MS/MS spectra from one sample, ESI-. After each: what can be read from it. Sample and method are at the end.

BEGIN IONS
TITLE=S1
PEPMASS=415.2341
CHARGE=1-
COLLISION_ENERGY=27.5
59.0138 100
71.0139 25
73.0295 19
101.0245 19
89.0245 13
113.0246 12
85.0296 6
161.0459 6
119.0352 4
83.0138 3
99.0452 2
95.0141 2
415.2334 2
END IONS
C21H35O8-; most likely C21H36O8 as [M-H]-. No structure assigned.
Fragment ions: m/z 415.2334 C21H35O8- (precursor) | m/z 161.0459 C6H9O5- | m/z 119.0352 C4H7O4- | m/z 113.0246 C5H5O3- | m/z 101.0245 C4H5O3- | m/z 89.0245 C3H5O3- | m/z 85.0296 C4H5O2- | m/z 73.0295 C3H5O2- | m/z 71.0139 C3H3O2- | m/z 59.0138 C2H3O2-

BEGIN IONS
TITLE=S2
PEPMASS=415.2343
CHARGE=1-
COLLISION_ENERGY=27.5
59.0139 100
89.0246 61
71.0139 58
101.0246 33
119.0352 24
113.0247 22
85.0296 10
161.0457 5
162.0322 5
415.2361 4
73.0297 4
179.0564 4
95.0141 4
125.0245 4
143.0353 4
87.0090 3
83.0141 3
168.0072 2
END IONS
C21H35O8-; most likely C21H36O8 as [M-H]-. No structure assigned. Class: Prenol lipids.
Fragment ions: m/z 415.2361 C21H35O8- (precursor) | m/z 179.0564 C6H11O6- | m/z 161.0457 C6H9O5- | m/z 125.0245 C6H5O3- | m/z 119.0352 C4H7O4- | m/z 113.0247 C5H5O3- | m/z 101.0246 C4H5O3- | m/z 95.0141 C5H3O2- | m/z 89.0246 C3H5O3- | m/z 85.0296 C4H5O2- | m/z 73.0297 C3H5O2- | m/z 71.0139 C3H3O2- | m/z 59.0139 C2H3O2-

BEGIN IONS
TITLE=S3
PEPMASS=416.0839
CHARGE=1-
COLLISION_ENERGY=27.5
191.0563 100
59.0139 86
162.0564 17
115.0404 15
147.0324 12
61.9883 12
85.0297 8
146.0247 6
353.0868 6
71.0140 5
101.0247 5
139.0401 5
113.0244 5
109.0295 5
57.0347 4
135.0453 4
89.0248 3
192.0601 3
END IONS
Level 4: C16H18NO12-.
Fragment ions: m/z 191.0563 C7H11O6- | m/z 162.0564 C9H8NO2- | m/z 147.0324 C8H5NO2-• | m/z 139.0401 C7H7O3- | m/z 115.0404 C5H7O3- | m/z 113.0244 C5H5O3- | m/z 109.0295 C6H5O2- | m/z 101.0247 C4H5O3- | m/z 85.0297 C4H5O2- | m/z 71.0140 C3H3O2- | m/z 59.0139 C2H3O2-

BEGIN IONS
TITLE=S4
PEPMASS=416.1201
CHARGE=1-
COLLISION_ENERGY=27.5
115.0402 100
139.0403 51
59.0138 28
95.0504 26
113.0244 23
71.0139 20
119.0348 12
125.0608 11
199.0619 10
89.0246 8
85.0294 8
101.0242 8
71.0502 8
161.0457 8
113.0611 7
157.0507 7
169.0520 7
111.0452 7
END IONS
C17H22NO11- fits the precursor and fragments; [M-H]- of C17H23NO11. Structure not assigned.
Fragment ions: m/z 199.0619 C9H11O5- | m/z 161.0457 C6H9O5- | m/z 157.0507 C7H9O4- | m/z 139.0403 C7H7O3- | m/z 125.0608 C7H9O2- | m/z 119.0348 C4H7O4- | m/z 115.0402 C5H7O3- | m/z 113.0611 C6H9O2- | m/z 113.0244 C5H5O3- | m/z 111.0452 C6H7O2- | m/z 101.0242 C4H5O3- | m/z 95.0504 C6H7O- | m/z 89.0246 C3H5O3- | m/z 85.0294 C4H5O2- | m/z 71.0502 C4H7O- | m/z 71.0139 C3H3O2- | m/z 59.0138 C2H3O2-

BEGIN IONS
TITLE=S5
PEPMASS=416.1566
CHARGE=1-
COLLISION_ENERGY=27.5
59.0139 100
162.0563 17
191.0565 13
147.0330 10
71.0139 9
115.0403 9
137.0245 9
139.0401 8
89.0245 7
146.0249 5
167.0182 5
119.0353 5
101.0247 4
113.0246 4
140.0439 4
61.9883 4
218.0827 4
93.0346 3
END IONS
C18H26NO10-; most likely C18H27NO10 as [M-H]-. No structure assigned.
Fragment ions: m/z 191.0565 C7H11O6- | m/z 162.0563 C9H8NO2- | m/z 147.0330 C8H5NO2-• | m/z 139.0401 C7H7O3- | m/z 137.0245 C7H5O3- | m/z 119.0353 C4H7O4- | m/z 115.0403 C5H7O3- | m/z 113.0246 C5H5O3- | m/z 101.0247 C4H5O3- | m/z 89.0245 C3H5O3- | m/z 71.0139 C3H3O2- | m/z 59.0139 C2H3O2-

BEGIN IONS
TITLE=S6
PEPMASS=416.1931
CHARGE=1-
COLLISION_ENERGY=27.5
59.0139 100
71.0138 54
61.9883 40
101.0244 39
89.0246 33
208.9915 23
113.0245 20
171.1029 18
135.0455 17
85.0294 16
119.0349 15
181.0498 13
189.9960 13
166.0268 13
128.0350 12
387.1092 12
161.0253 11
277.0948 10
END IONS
Composition C19H30NO9-; not identified further.
Fragment ions: m/z 171.1029 C9H15O3- | m/z 166.0268 C8H6O4-• | m/z 161.0253 C9H5O3- | m/z 135.0455 C8H7O2- | m/z 128.0350 C5H6NO3- | m/z 119.0349 C4H7O4- | m/z 113.0245 C5H5O3- | m/z 101.0244 C4H5O3- | m/z 89.0246 C3H5O3- | m/z 85.0294 C4H5O2- | m/z 71.0138 C3H3O2- | m/z 59.0139 C2H3O2-

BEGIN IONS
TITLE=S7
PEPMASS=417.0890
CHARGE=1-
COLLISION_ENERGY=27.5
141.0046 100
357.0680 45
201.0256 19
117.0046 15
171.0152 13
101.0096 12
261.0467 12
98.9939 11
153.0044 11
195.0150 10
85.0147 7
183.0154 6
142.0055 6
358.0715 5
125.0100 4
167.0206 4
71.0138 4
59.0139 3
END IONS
The ion is best explained as C21H16F3N2O2S-.
Fragment ions: m/z 357.0680 C19H12F3N2S- (loss of C2H4O2) | m/z 201.0256 C11H7NOS-• | m/z 71.0138 C3H3O2-

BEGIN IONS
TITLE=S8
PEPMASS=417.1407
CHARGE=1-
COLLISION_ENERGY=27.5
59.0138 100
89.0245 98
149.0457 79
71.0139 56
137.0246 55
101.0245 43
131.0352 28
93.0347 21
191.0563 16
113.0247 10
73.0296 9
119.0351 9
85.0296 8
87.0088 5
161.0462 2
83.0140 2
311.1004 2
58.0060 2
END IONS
C18H25O11-; most likely C18H26O11 as [M-H]-. No structure assigned.
Fragment ions: m/z 191.0563 C7H11O6- | m/z 149.0457 C5H9O5- | m/z 137.0246 C7H5O3- | m/z 131.0352 C5H7O4- | m/z 119.0351 C4H7O4- | m/z 113.0247 C5H5O3- | m/z 101.0245 C4H5O3- | m/z 93.0347 C6H5O- | m/z 89.0245 C3H5O3- | m/z 87.0088 C3H3O3- | m/z 85.0296 C4H5O2- | m/z 73.0296 C3H5O2- | m/z 71.0139 C3H3O2- | m/z 59.0138 C2H3O2-
Structure candidates for C18H26O11 [M-H]-, most likely first: 0.49 OCC1(O)COC(OCC2OC(OCc3ccc(O)cc3)C(O)C(O)C2O)C1O | 0.03 OCC1(O)COC(OCC2OC(OCc3ccccc3O)C(O)C(O)C2O)C1O (in silico) | 0.48 none of these

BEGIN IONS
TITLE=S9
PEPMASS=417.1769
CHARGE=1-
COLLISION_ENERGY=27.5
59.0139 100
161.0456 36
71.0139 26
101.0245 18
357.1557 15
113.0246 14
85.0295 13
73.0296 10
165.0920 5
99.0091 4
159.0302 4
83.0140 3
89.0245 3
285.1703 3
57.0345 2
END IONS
Composition C19H29O10-; not identified further.
Fragment ions: m/z 357.1557 C17H25O8- (loss of C2H4O2) | m/z 165.0920 C10H13O2- | m/z 161.0456 C6H9O5- | m/z 113.0246 C5H5O3- | m/z 101.0245 C4H5O3- | m/z 85.0295 C4H5O2- | m/z 73.0296 C3H5O2- | m/z 71.0139 C3H3O2- | m/z 59.0139 C2H3O2-

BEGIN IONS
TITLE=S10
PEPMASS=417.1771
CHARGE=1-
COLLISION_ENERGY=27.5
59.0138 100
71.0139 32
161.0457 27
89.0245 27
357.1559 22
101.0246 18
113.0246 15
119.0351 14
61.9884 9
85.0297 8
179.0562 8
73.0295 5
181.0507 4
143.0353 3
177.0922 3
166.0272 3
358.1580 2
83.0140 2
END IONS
Composition C19H29O10-; not identified further.
Fragment ions: m/z 357.1559 C17H25O8- (loss of C2H4O2) | m/z 181.0507 C9H9O4- | m/z 179.0562 C6H11O6- | m/z 161.0457 C6H9O5- | m/z 119.0351 C4H7O4- | m/z 113.0246 C5H5O3- | m/z 101.0246 C4H5O3- | m/z 89.0245 C3H5O3- | m/z 85.0297 C4H5O2- | m/z 73.0295 C3H5O2- | m/z 71.0139 C3H3O2- | m/z 59.0138 C2H3O2-

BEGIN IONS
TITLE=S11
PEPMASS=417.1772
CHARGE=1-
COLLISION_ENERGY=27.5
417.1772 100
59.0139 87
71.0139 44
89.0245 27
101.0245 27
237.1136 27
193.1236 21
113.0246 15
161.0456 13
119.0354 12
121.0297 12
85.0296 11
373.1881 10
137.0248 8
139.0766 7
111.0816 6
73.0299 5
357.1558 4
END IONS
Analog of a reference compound (CC(CCC1C(C(=O)O)=CC(=O)CC1(C)C)OC1OC(CO)C(O)C(O)C1O); mass difference +15.9949, +O. Likely C19H30O10, observed as [M-H]-. Likely change: an extra oxygen (hydroxylated or oxidized form). The formula is firmer than the structure.
Fragment ions: m/z 417.1772 C19H29O10- (precursor) | m/z 237.1136 C13H17O4- | m/z 193.1236 C12H17O2- | m/z 139.0766 C8H11O2- | m/z 119.0354 C4H7O4- | m/z 113.0246 C5H5O3- | m/z 101.0245 C4H5O3- | m/z 89.0245 C3H5O3- | m/z 85.0296 C4H5O2- | m/z 73.0299 C3H5O2- | m/z 71.0139 C3H3O2- | m/z 59.0139 C2H3O2-

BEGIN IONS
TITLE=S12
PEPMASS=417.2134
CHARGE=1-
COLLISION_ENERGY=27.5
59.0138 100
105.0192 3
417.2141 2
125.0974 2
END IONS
Composition C20H33O9-; not identified further.
Fragment ions: m/z 417.2141 C20H33O9- (precursor) | m/z 59.0138 C2H3O2-

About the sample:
Source given for the study: Clematis chinensis
Acquired on: Q Exactive
Study: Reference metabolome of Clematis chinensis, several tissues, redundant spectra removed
